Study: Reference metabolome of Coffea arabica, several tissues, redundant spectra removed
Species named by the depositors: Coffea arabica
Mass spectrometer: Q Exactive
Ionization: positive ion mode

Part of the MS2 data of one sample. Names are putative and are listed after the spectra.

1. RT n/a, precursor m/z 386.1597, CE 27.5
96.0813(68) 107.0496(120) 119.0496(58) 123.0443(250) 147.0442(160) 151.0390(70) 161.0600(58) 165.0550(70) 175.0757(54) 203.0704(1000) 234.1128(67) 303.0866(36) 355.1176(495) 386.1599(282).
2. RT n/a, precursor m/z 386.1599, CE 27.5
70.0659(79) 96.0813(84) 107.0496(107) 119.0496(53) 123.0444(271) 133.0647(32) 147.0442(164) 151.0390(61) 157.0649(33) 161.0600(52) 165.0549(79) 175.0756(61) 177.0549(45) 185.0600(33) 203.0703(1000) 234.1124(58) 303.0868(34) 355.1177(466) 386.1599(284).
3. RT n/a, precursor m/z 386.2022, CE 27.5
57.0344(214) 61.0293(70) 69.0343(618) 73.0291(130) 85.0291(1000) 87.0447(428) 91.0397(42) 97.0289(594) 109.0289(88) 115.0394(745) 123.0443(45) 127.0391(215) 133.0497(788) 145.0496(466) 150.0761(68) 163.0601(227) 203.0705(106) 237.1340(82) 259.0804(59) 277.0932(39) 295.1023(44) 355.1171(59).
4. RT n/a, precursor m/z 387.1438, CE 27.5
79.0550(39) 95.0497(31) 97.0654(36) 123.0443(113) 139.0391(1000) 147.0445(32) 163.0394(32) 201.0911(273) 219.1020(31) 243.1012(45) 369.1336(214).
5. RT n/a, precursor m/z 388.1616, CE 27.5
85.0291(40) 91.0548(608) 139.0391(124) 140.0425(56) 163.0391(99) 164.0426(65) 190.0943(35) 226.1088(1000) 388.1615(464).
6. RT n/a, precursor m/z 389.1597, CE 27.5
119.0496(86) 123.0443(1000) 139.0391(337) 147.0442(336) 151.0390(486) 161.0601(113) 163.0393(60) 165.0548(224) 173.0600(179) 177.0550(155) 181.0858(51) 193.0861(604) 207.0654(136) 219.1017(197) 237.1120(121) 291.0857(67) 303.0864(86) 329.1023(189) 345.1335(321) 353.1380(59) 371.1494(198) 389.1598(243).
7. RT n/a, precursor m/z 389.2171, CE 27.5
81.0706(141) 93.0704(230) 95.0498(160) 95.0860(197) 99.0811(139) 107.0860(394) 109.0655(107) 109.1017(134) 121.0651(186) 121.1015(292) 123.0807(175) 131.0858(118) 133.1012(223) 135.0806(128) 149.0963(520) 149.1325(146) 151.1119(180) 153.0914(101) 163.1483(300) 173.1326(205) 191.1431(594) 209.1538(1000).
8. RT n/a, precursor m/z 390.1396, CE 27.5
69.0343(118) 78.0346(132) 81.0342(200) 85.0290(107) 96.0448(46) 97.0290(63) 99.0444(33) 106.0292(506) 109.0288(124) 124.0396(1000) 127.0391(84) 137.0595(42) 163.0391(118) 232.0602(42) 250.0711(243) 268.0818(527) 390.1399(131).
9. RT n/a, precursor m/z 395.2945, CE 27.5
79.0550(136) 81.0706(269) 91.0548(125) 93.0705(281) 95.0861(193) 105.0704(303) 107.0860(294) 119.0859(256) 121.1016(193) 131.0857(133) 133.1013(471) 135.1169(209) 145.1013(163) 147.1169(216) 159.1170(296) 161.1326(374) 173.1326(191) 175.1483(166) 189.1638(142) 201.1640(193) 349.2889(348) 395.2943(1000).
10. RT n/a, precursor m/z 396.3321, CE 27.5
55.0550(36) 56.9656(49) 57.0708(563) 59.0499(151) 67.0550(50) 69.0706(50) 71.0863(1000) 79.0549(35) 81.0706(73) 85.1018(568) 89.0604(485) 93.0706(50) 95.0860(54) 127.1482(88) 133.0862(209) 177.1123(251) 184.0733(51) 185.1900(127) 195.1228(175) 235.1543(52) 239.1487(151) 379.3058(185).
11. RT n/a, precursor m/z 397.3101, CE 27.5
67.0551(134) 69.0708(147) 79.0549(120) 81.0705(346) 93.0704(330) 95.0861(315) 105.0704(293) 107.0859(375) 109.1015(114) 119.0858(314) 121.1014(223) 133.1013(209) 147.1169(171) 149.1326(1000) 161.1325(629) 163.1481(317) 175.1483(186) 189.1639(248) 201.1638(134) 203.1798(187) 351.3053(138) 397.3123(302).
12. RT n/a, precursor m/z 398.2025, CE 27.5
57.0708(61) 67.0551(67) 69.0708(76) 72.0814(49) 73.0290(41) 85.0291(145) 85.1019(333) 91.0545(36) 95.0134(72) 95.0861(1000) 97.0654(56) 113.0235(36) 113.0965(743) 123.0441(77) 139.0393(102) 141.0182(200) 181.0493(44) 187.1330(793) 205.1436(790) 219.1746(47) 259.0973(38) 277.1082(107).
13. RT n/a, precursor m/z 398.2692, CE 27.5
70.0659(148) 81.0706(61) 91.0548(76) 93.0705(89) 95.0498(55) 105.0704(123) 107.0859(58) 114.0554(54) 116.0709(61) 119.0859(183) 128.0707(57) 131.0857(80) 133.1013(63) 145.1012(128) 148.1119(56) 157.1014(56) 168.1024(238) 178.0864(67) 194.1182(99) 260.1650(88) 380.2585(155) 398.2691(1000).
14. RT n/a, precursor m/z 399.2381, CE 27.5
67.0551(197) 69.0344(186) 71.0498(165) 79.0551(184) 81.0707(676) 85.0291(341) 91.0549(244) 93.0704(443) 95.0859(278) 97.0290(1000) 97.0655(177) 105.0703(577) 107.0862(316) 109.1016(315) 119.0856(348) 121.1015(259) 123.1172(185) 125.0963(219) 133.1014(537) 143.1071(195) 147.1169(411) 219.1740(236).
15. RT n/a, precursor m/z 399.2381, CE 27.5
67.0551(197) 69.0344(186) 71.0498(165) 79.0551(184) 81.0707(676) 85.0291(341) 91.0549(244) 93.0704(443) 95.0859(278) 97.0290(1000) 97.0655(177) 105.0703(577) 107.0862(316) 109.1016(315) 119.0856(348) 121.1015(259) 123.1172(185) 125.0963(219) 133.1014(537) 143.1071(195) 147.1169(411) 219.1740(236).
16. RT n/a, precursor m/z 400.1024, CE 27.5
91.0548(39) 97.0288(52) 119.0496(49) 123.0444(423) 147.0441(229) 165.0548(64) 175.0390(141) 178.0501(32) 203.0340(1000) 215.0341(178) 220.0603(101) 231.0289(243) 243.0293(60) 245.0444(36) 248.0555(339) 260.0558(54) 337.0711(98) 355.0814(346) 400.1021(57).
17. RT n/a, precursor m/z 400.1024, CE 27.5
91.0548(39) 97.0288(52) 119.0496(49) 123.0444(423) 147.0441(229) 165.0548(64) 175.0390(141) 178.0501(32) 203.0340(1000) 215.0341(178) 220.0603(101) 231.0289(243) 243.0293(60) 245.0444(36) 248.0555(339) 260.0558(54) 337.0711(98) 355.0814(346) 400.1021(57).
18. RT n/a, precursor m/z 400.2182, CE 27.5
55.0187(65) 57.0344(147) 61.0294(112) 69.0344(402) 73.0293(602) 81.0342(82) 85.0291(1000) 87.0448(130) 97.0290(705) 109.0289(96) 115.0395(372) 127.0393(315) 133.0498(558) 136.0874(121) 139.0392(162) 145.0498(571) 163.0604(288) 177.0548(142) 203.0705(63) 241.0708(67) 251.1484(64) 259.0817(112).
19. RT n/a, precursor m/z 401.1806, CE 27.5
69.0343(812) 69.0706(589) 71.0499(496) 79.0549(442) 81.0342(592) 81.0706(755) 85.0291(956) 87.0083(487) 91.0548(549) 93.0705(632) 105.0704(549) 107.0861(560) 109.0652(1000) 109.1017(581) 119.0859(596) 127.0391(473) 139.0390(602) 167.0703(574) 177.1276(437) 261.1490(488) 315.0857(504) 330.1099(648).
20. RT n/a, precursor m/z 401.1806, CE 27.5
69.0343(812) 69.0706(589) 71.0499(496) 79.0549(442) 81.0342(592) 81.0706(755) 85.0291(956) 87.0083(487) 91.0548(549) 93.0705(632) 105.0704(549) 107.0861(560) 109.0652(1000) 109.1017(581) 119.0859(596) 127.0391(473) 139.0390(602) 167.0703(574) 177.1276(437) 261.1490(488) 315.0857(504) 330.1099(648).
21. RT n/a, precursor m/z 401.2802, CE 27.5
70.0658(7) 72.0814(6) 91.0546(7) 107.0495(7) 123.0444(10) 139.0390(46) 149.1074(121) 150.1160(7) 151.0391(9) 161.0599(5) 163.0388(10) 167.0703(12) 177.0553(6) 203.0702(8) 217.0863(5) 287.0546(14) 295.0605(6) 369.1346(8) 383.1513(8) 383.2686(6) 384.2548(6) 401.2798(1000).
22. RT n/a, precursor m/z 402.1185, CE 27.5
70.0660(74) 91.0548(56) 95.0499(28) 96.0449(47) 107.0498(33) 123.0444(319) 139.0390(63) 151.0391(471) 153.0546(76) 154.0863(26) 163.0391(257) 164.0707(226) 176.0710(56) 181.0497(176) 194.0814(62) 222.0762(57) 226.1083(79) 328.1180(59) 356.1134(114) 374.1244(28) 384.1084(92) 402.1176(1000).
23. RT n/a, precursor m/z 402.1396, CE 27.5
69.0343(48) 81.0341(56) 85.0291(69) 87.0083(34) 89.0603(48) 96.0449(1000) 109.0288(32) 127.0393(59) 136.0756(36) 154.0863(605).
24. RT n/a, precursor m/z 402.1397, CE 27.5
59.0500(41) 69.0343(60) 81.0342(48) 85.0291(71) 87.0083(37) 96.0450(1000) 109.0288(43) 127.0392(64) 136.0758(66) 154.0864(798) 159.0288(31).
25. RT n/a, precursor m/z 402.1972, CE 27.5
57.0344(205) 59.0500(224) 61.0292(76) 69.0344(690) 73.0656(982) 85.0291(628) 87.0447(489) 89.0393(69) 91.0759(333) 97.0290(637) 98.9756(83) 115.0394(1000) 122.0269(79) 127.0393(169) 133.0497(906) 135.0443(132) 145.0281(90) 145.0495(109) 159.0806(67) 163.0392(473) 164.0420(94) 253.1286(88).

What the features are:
1 (386.1597): Ion formula C21H24NO6+; adduct and structure open. (p = 1.00).
Peak formulas, by exact mass: m/z 96.0813 C6H10N+ | m/z 107.0496 C7H7O+ | m/z 119.0496 C8H7O+ | m/z 123.0443 C7H7O2+ | m/z 147.0442 C9H7O2+ | m/z 151.0390 C8H7O3+ | m/z 161.0600 C10H9O2+ | m/z 165.0550 C9H9O3+ | m/z 175.0757 C11H11O2+ | m/z 203.0704 C12H11O3+ (loss of C9H13NO3) | m/z 234.1128 C13H16NO3+ (loss of C8H8O3) | m/z 355.1176 C20H19O6+ (loss of CH5N) | m/z 386.1599 precursor
2 (386.1599): Ion formula C21H24NO6+; adduct and structure open.
Peak formulas, by exact mass: m/z 70.0659 C4H8N+ | m/z 96.0813 C6H10N+ | m/z 107.0496 C7H7O+ | m/z 119.0496 C8H7O+ | m/z 123.0444 C7H7O2+ | m/z 147.0442 C9H7O2+ | m/z 151.0390 C8H7O3+ | m/z 161.0600 C10H9O2+ | m/z 165.0549 C9H9O3+ | m/z 175.0756 C11H11O2+ | m/z 177.0549 C10H9O3+ | m/z 203.0703 C12H11O3+ (loss of C9H13NO3) | m/z 234.1124 C13H16NO3+ (loss of C8H8O3) | m/z 355.1177 C20H19O6+ (loss of CH5N) | m/z 386.1599 precursor
3 (386.2022): Ion C15H32NO10+, likely [M+NH4]+ of C15H28O10; structure open. (p = 0.96).
Peak formulas, by exact mass: m/z 57.0344 C3H5O+ | m/z 61.0293 C2H5O2+ | m/z 69.0343 C4H5O+ | m/z 73.0291 C3H5O2+ | m/z 85.0291 C4H5O2+ | m/z 87.0447 C4H7O2+ | m/z 91.0397 C3H7O3+ | m/z 97.0289 C5H5O2+ | m/z 109.0289 C6H5O2+ | m/z 115.0394 C5H7O3+ | m/z 123.0443 C7H7O2+ | m/z 127.0391 C6H7O3+ | m/z 133.0497 C5H9O4+ | m/z 145.0496 C6H9O4+ | m/z 150.0761 C5H12NO4+ | m/z 163.0601 C6H11O5+ | m/z 203.0705 C12H11O3+ (loss of C3H21NO7) | m/z 237.1340 C10H21O6+ (loss of C5H11NO4)
Structure candidates for C15H28O10 [M+NH4]+, most likely first: CCCCOC1OC(COC2OCC(O)C(O)C2O)C(O)C(O)C1O (in silico), p=7% | CCC(C)OC1OC(COC2OCC(O)C(O)C2O)C(O)C(O)C1O (in silico), p=5% | CC(C)COC1OC(COC2OCC(O)C(O)C2O)C(O)C(O)C1O (in silico), p=4% | none of these, p=84%
4 (387.1438): Ion formula C21H23O7+; adduct and structure open.
Peak formulas, by exact mass: m/z 123.0443 C7H7O2+ | m/z 139.0391 C7H7O3+ | m/z 201.0911 C13H13O2+ (loss of C8H10O5) | m/z 243.1012 C15H15O3+ (loss of C6H8O4) | m/z 369.1336 C21H21O6+ (loss of H2O)
5 (388.1616): Ion C18H22N5O5+, likely [M+H]+ of C18H21N5O5; structure open.
Peak formulas, by exact mass: m/z 85.0291 C4H5O2+ | m/z 91.0548 C7H7+ | m/z 139.0391 C7H7O3+ | m/z 163.0391 C9H7O3+ | m/z 226.1088 C12H12N5+ (loss of C6H10O5) | m/z 388.1615 precursor
Structure candidates for C18H21N5O5 [M+H]+, most likely first: 6-Benzylaminopurine 9-(beta-glucoside), OCC1OC(n2cnc3c(NCc4ccccc4)ncnc32)C(O)C(O)C1O, p=30% | Benzyladenine 7-O-glucoside, OCC1OC(n2cnc3ncnc(NCc4ccccc4)c32)C(O)C(O)C1O, p=9% | none of these, p=61%
6 (389.1597): Ion formula C21H25O7+; adduct and structure open.
Peak formulas, by exact mass: m/z 119.0496 C8H7O+ | m/z 123.0443 C7H7O2+ | m/z 139.0391 C7H7O3+ | m/z 147.0442 C9H7O2+ | m/z 151.0390 C8H7O3+ | m/z 161.0601 C10H9O2+ | m/z 163.0393 C9H7O3+ | m/z 165.0548 C9H9O3+ | m/z 173.0600 C11H9O2+ | m/z 177.0550 C10H9O3+ | m/z 181.0858 C10H13O3+ | m/z 193.0861 C11H13O3+ (loss of C10H12O4) | m/z 207.0654 C11H11O4+ (loss of C10H14O3) | m/z 219.1017 C13H15O3+ (loss of C8H10O4) | m/z 237.1120 C13H17O4+ (loss of C8H8O3) | m/z 303.0864 C16H15O6+ (loss of C5H10O) | m/z 329.1023 C18H17O6+ (loss of C3H8O) | m/z 345.1335 C19H21O6+ (loss of C2H4O) | m/z 353.1380 C21H21O5+ (loss of 2 H2O) | m/z 371.1494 C21H23O6+ (loss of H2O) | m/z 389.1598 precursor
7 (389.2171): Ion C19H33O8+, likely [M+H]+ of C19H32O8; structure open. Class: Fatty Acyls.
Peak formulas, by exact mass: m/z 81.0706 C6H9+ | m/z 93.0704 C7H9+ | m/z 95.0498 C6H7O+ | m/z 95.0860 C7H11+ | m/z 99.0811 C6H11O+ | m/z 107.0860 C8H11+ | m/z 109.0655 C7H9O+ | m/z 109.1017 C8H13+ | m/z 121.0651 C8H9O+ | m/z 121.1015 C9H13+ | m/z 123.0807 C8H11O+ | m/z 131.0858 C10H11+ | m/z 133.1012 C10H13+ | m/z 135.0806 C9H11O+ | m/z 149.0963 C10H13O+ | m/z 149.1325 C11H17+ | m/z 151.1119 C10H15O+ | m/z 153.0914 C9H13O2+ | m/z 163.1483 C12H19+ | m/z 173.1326 C13H17+ | m/z 191.1431 C13H19O+ (loss of C6H14O7) | m/z 209.1538 C13H21O2+ (loss of C6H12O6)
8 (390.1396): Ion C16H24NO10+, likely [M+H]+ of C16H23NO10; structure open. (p = 0.97).
Peak formulas, by exact mass: m/z 69.0343 C4H5O+ | m/z 78.0346 C5H4N+ | m/z 81.0342 C5H5O+ | m/z 85.0290 C4H5O2+ | m/z 96.0448 C5H6NO+ | m/z 97.0290 C5H5O2+ | m/z 106.0292 C6H4NO+ | m/z 109.0288 C6H5O2+ | m/z 124.0396 C6H6NO2+ | m/z 127.0391 C6H7O3+ | m/z 137.0595 C8H9O2+ | m/z 163.0391 C9H7O3+ | m/z 268.0818 C12H14NO6+ (loss of C4H10O4) | m/z 390.1399 precursor
Structure candidates for C16H23NO10 [M+H]+, most likely first: O=C(OCC1OC(OCC(O)C(O)CO)C(O)C(O)C1O)c1cccnc1 (in silico), p=22% | none of these, p=78%
9 (395.2945): Level 3: related to the [M+H-H2O]+ ion of enoxolone, CC1(C(=O)O)CCC2(C)CCC3(C)C(=CC(=O)C4C5(C)CCC(O)C(C)(C)C5CCC43C)C2C1, with -C3H6O (-58.0419 Da). That gives C27H39O2+. The formula is firmer than the structure.
Peak formulas, by exact mass: m/z 79.0550 C6H7+ | m/z 81.0706 C6H9+ | m/z 91.0548 C7H7+ | m/z 93.0705 C7H9+ | m/z 95.0861 C7H11+ | m/z 105.0704 C8H9+ | m/z 107.0860 C8H11+ | m/z 119.0859 C9H11+ | m/z 121.1016 C9H13+ | m/z 131.0857 C10H11+ | m/z 133.1013 C10H13+ | m/z 135.1169 C10H15+ | m/z 145.1013 C11H13+ | m/z 147.1169 C11H15+ | m/z 159.1170 C12H15+ | m/z 161.1326 C12H17+ | m/z 173.1326 C13H17+ | m/z 175.1483 C13H19+ | m/z 189.1638 C14H21+ | m/z 201.1640 C15H21+ (loss of C12H18O2) | m/z 349.2889 C26H37+ (loss of CH2O2) | m/z 395.2943 precursor
10 (396.3321): Ion C20H46NO6+, likely [M+NH4]+ of C20H42O6; structure open. Class: Organooxygen compounds. (p = 0.98).
Peak formulas, by exact mass: m/z 57.0708 C4H9+ | m/z 59.0499 C3H7O+ | m/z 67.0550 C5H7+ | m/z 69.0706 C5H9+ | m/z 71.0863 C5H11+ | m/z 81.0706 C6H9+ | m/z 85.1018 C6H13+ | m/z 89.0604 C4H9O2+ | m/z 93.0706 C7H9+ | m/z 95.0860 C7H11+ | m/z 127.1482 C9H19+ | m/z 133.0862 C6H13O3+ | m/z 177.1123 C8H17O4+ | m/z 185.1900 C12H25O+ | m/z 195.1228 C8H19O5+ | m/z 239.1487 C10H23O6+ (loss of C10H23N) | m/z 379.3058 C20H43O6+ (loss of NH3)
Structure candidates for C20H42O6 [M+NH4]+, most likely first: 2-[2-[2-[2-(2-decoxyethoxy)ethoxy]ethoxy]ethoxy]ethanol, CCCCCCCCCCOCCOCCOCCOCCOCCO, p=11% | CCCCCCCCCOCCCOCCOCCOCCOCCO (in silico), p=4% | CCCCCCC(C)CCOCCOCCOCCOCCOCCO, p=3% | none of these, p=82%
11 (397.3101): Ion formula C27H41O2+; adduct and structure open. Class: Steroids and steroid derivatives.
Peak formulas, by exact mass: m/z 67.0551 C5H7+ | m/z 69.0708 C5H9+ | m/z 79.0549 C6H7+ | m/z 81.0705 C6H9+ | m/z 93.0704 C7H9+ | m/z 95.0861 C7H11+ | m/z 105.0704 C8H9+ | m/z 107.0859 C8H11+ | m/z 109.1015 C8H13+ | m/z 119.0858 C9H11+ | m/z 121.1014 C9H13+ | m/z 133.1013 C10H13+ | m/z 147.1169 C11H15+ | m/z 149.1326 C11H17+ | m/z 161.1325 C12H17+ | m/z 163.1481 C12H19+ | m/z 175.1483 C13H19+ | m/z 189.1639 C14H21+ | m/z 201.1638 C15H21+ (loss of C12H20O2) | m/z 203.1798 C15H23+ (loss of C12H18O2) | m/z 351.3053 C26H39+ (loss of CH2O2) | m/z 397.3123 precursor
12 (398.2025): Ion C16H32NO10+, likely [M+NH4]+ of C16H28O10; structure open. Class: Fatty Acyls. (p = 0.98).
Peak formulas, by exact mass: m/z 57.0708 C4H9+ | m/z 67.0551 C5H7+ | m/z 69.0708 C5H9+ | m/z 73.0290 C3H5O2+ | m/z 85.0291 C4H5O2+ | m/z 85.1019 C6H13+ | m/z 95.0134 C5H3O2+ | m/z 95.0861 C7H11+ | m/z 97.0654 C6H9O+ | m/z 113.0965 C7H13O+ | m/z 123.0441 C7H7O2+ | m/z 139.0393 C7H7O3+ | m/z 141.0182 C6H5O4+ | m/z 181.0493 C9H9O4+ | m/z 187.1330 C10H19O3+ | m/z 205.1436 C10H21O4+ (loss of C6H11NO6) | m/z 219.1746 C15H23O+ (loss of CH9NO9)
13 (398.2692): Ion formula C25H36NO3+; adduct and structure open. (p = 0.99).
Peak formulas, by exact mass: m/z 70.0659 C4H8N+ | m/z 81.0706 C6H9+ | m/z 91.0548 C7H7+ | m/z 93.0705 C7H9+ | m/z 95.0498 C6H7O+ | m/z 105.0704 C8H9+ | m/z 107.0859 C8H11+ | m/z 114.0554 C5H8NO2+ | m/z 116.0709 C5H10NO2+ | m/z 119.0859 C9H11+ | m/z 128.0707 C6H10NO2+ | m/z 131.0857 C10H11+ | m/z 133.1013 C10H13+ | m/z 145.1012 C11H13+ | m/z 148.1119 C10H14N+ | m/z 157.1014 C12H13+ | m/z 168.1024 C9H14NO2+ | m/z 178.0864 C10H12NO2+ | m/z 194.1182 C11H16NO2+ | m/z 260.1650 C16H22NO2+ (loss of C9H14O) | m/z 380.2585 C25H34NO2+ (loss of H2O) | m/z 398.2691 precursor
14 (399.2381): Ion formula C21H35O7+; adduct and structure open.
Peak formulas, by exact mass: m/z 67.0551 C5H7+ | m/z 69.0344 C4H5O+ | m/z 71.0498 C4H7O+ | m/z 79.0551 C6H7+ | m/z 81.0707 C6H9+ | m/z 85.0291 C4H5O2+ | m/z 91.0549 C7H7+ | m/z 93.0704 C7H9+ | m/z 95.0859 C7H11+ | m/z 97.0290 C5H5O2+ | m/z 97.0655 C6H9O+ | m/z 105.0703 C8H9+ | m/z 107.0862 C8H11+ | m/z 109.1016 C8H13+ | m/z 119.0856 C9H11+ | m/z 121.1015 C9H13+ | m/z 123.1172 C9H15+ | m/z 125.0963 C8H13O+ | m/z 133.1014 C10H13+ | m/z 143.1071 C8H15O2+ | m/z 147.1169 C11H15+ | m/z 219.1740 C15H23O+ (loss of C6H12O6)
15 (399.2381): Ion formula C21H35O7+; adduct and structure open. (p = 0.99).
Peak formulas, by exact mass: m/z 67.0551 C5H7+ | m/z 69.0344 C4H5O+ | m/z 71.0498 C4H7O+ | m/z 79.0551 C6H7+ | m/z 81.0707 C6H9+ | m/z 85.0291 C4H5O2+ | m/z 91.0549 C7H7+ | m/z 93.0704 C7H9+ | m/z 95.0859 C7H11+ | m/z 97.0290 C5H5O2+ | m/z 97.0655 C6H9O+ | m/z 105.0703 C8H9+ | m/z 107.0862 C8H11+ | m/z 109.1016 C8H13+ | m/z 119.0856 C9H11+ | m/z 121.1015 C9H13+ | m/z 123.1172 C9H15+ | m/z 125.0963 C8H13O+ | m/z 133.1014 C10H13+ | m/z 143.1071 C8H15O2+ | m/z 147.1169 C11H15+ | m/z 219.1740 C15H23O+ (loss of C6H12O6)
16 (400.1024): Ion formula C20H18NO8+; adduct and structure open.
Peak formulas, by exact mass: m/z 97.0288 C5H5O2+ | m/z 119.0496 C8H7O+ | m/z 123.0444 C7H7O2+ | m/z 147.0441 C9H7O2+ | m/z 165.0548 C9H9O3+ | m/z 175.0390 C10H7O3+ | m/z 203.0340 C11H7O4+ (loss of C9H11NO4) | m/z 215.0341 C12H7O4+ (loss of C8H11NO4) | m/z 220.0603 C11H10NO4+ (loss of C9H8O4) | m/z 231.0289 C12H7O5+ (loss of C8H11NO3) | m/z 243.0293 C13H7O5+ (loss of C7H11NO3) | m/z 248.0555 C12H10NO5+ (loss of C8H8O3) | m/z 260.0558 C13H10NO5+ (loss of C7H8O3) | m/z 337.0711 C19H13O6+ (loss of CH5NO2) | m/z 355.0814 C19H15O7+ (loss of CH3NO) | m/z 400.1021 precursor
17 (400.1024): Ion formula C20H18NO8+; adduct and structure open.
Peak formulas, by exact mass: m/z 97.0288 C5H5O2+ | m/z 119.0496 C8H7O+ | m/z 123.0444 C7H7O2+ | m/z 147.0441 C9H7O2+ | m/z 165.0548 C9H9O3+ | m/z 175.0390 C10H7O3+ | m/z 203.0340 C11H7O4+ (loss of C9H11NO4) | m/z 215.0341 C12H7O4+ (loss of C8H11NO4) | m/z 220.0603 C11H10NO4+ (loss of C9H8O4) | m/z 231.0289 C12H7O5+ (loss of C8H11NO3) | m/z 243.0293 C13H7O5+ (loss of C7H11NO3) | m/z 248.0555 C12H10NO5+ (loss of C8H8O3) | m/z 260.0558 C13H10NO5+ (loss of C7H8O3) | m/z 337.0711 C19H13O6+ (loss of CH5NO2) | m/z 355.0814 C19H15O7+ (loss of CH3NO) | m/z 400.1021 precursor
18 (400.2182): Ion C16H34NO10+, likely [M+NH4]+ of C16H30O10; structure open. Class: Fatty Acyls.
Peak formulas, by exact mass: m/z 55.0187 C3H3O+ | m/z 57.0344 C3H5O+ | m/z 61.0294 C2H5O2+ | m/z 69.0344 C4H5O+ | m/z 73.0293 C3H5O2+ | m/z 81.0342 C5H5O+ | m/z 85.0291 C4H5O2+ | m/z 87.0448 C4H7O2+ | m/z 97.0290 C5H5O2+ | m/z 109.0289 C6H5O2+ | m/z 115.0395 C5H7O3+ | m/z 127.0393 C6H7O3+ | m/z 133.0498 C5H9O4+ | m/z 139.0392 C7H7O3+ | m/z 145.0498 C6H9O4+ | m/z 163.0604 C6H11O5+ | m/z 177.0548 C10H9O3+ | m/z 203.0705 C12H11O3+ (loss of C4H23NO7) | m/z 251.1484 C11H23O6+ (loss of C5H11NO4)
Structure candidates for C16H30O10 [M+NH4]+, most likely first: CC(C)CCOC1OC(COC2OCC(O)C(O)C2O)C(O)C(O)C1O, p=10% | CCCCCOC1OC(COC2OCC(O)C(O)C2O)C(O)C(O)C1O (in silico), p=8% | none of these, p=82%
19 (401.1806): Ion C19H29O9+, likely [M+H]+ of C19H28O9; structure open.
Peak formulas, by exact mass: m/z 69.0343 C4H5O+ | m/z 69.0706 C5H9+ | m/z 71.0499 C4H7O+ | m/z 79.0549 C6H7+ | m/z 81.0342 C5H5O+ | m/z 81.0706 C6H9+ | m/z 85.0291 C4H5O2+ | m/z 87.0083 C3H3O3+ | m/z 91.0548 C7H7+ | m/z 93.0705 C7H9+ | m/z 105.0704 C8H9+ | m/z 107.0861 C8H11+ | m/z 109.0652 C7H9O+ | m/z 109.1017 C8H13+ | m/z 119.0859 C9H11+ | m/z 127.0391 C6H7O3+ | m/z 139.0390 C7H7O3+ | m/z 167.0703 C9H11O3+ | m/z 177.1276 C12H17O+ | m/z 261.1490 C16H21O3+ (loss of C3H8O6)
20 (401.1806): Ion C19H29O9+, likely [M+H]+ of C19H28O9; structure open.
Peak formulas, by exact mass: m/z 69.0343 C4H5O+ | m/z 69.0706 C5H9+ | m/z 71.0499 C4H7O+ | m/z 79.0549 C6H7+ | m/z 81.0342 C5H5O+ | m/z 81.0706 C6H9+ | m/z 85.0291 C4H5O2+ | m/z 87.0083 C3H3O3+ | m/z 91.0548 C7H7+ | m/z 93.0705 C7H9+ | m/z 105.0704 C8H9+ | m/z 107.0861 C8H11+ | m/z 109.0652 C7H9O+ | m/z 109.1017 C8H13+ | m/z 119.0859 C9H11+ | m/z 127.0391 C6H7O3+ | m/z 139.0390 C7H7O3+ | m/z 167.0703 C9H11O3+ | m/z 177.1276 C12H17O+ | m/z 261.1490 C16H21O3+ (loss of C3H8O6)
21 (401.2802): Best ion formula, uncertain: C24H37N2O3+. (p = 0.80).
Peak formulas, by exact mass: m/z 70.0658 C4H8N+ | m/z 72.0814 C4H10N+ | m/z 91.0546 C7H7+ | m/z 107.0495 C7H7O+ | m/z 123.0444 C7H7O2+ | m/z 139.0390 C7H7O3+ | m/z 149.1074 C9H13N2+ | m/z 151.0391 C8H7O3+ | m/z 161.0599 C10H9O2+ | m/z 163.0388 C9H7O3+ | m/z 167.0703 C9H11O3+ | m/z 177.0553 C10H9O3+ | m/z 203.0702 C12H11O3+ (loss of C12H26N2) | m/z 217.0863 C13H13O3+ (loss of C11H24N2) | m/z 384.2548 C24H34NO3+ (loss of NH3) | m/z 401.2798 precursor
22 (402.1185): Ion formula C20H20NO8+; adduct and structure open.
Peak formulas, by exact mass: m/z 70.0660 C4H8N+ | m/z 91.0548 C7H7+ | m/z 95.0499 C6H7O+ | m/z 96.0449 C5H6NO+ | m/z 107.0498 C7H7O+ | m/z 123.0444 C7H7O2+ | m/z 139.0390 C7H7O3+ | m/z 151.0391 C8H7O3+ | m/z 153.0546 C8H9O3+ | m/z 154.0863 C8H12NO2+ | m/z 163.0391 C9H7O3+ | m/z 164.0707 C9H10NO2+ | m/z 176.0710 C10H10NO2+ | m/z 181.0497 C9H9O4+ | m/z 194.0814 C10H12NO3+ | m/z 222.0762 C11H12NO4+ (loss of C9H8O4) | m/z 328.1180 C18H18NO5+ (loss of C2H2O3) | m/z 356.1134 C19H18NO6+ (loss of CH2O2) | m/z 374.1244 C19H20NO7+ (loss of CO) | m/z 384.1084 C20H18NO7+ (loss of H2O) | m/z 402.1176 precursor
23 (402.1396): Best ion formula, uncertain: C17H24NO10+. (p = 0.58).
Peak formulas, by exact mass: m/z 69.0343 C4H5O+ | m/z 81.0341 C5H5O+ | m/z 85.0291 C4H5O2+ | m/z 89.0603 C4H9O2+ | m/z 96.0449 C5H6NO+ | m/z 127.0393 C6H7O3+ | m/z 154.0863 C8H12NO2+
24 (402.1397): Best ion formula, uncertain: C17H24NO10+. (p = 0.58).
Peak formulas, by exact mass: m/z 59.0500 C3H7O+ | m/z 69.0343 C4H5O+ | m/z 81.0342 C5H5O+ | m/z 85.0291 C4H5O2+ | m/z 96.0450 C5H6NO+ | m/z 109.0288 C6H5O2+ | m/z 127.0392 C6H7O3+ | m/z 136.0758 C8H10NO+ | m/z 154.0864 C8H12NO2+
25 (402.1972): Ion C15H32NO11+, likely [M+NH4]+ of C15H28O11; structure open. (p = 0.97).
Peak formulas, by exact mass: m/z 57.0344 C3H5O+ | m/z 59.0500 C3H7O+ | m/z 61.0292 C2H5O2+ | m/z 69.0344 C4H5O+ | m/z 73.0656 C4H9O+ | m/z 85.0291 C4H5O2+ | m/z 87.0447 C4H7O2+ | m/z 89.0393 C7H5+ | m/z 91.0759 C4H11O2+ | m/z 97.0290 C5H5O2+ | m/z 115.0394 C5H7O3+ | m/z 127.0393 C6H7O3+ | m/z 133.0497 C5H9O4+ | m/z 135.0443 C8H7O2+ | m/z 145.0281 C9H5O2+ | m/z 145.0495 C6H9O4+ | m/z 159.0806 C11H11O+ | m/z 163.0392 C9H7O3+ | m/z 253.1286 C10H21O7+ (loss of C5H11NO4)
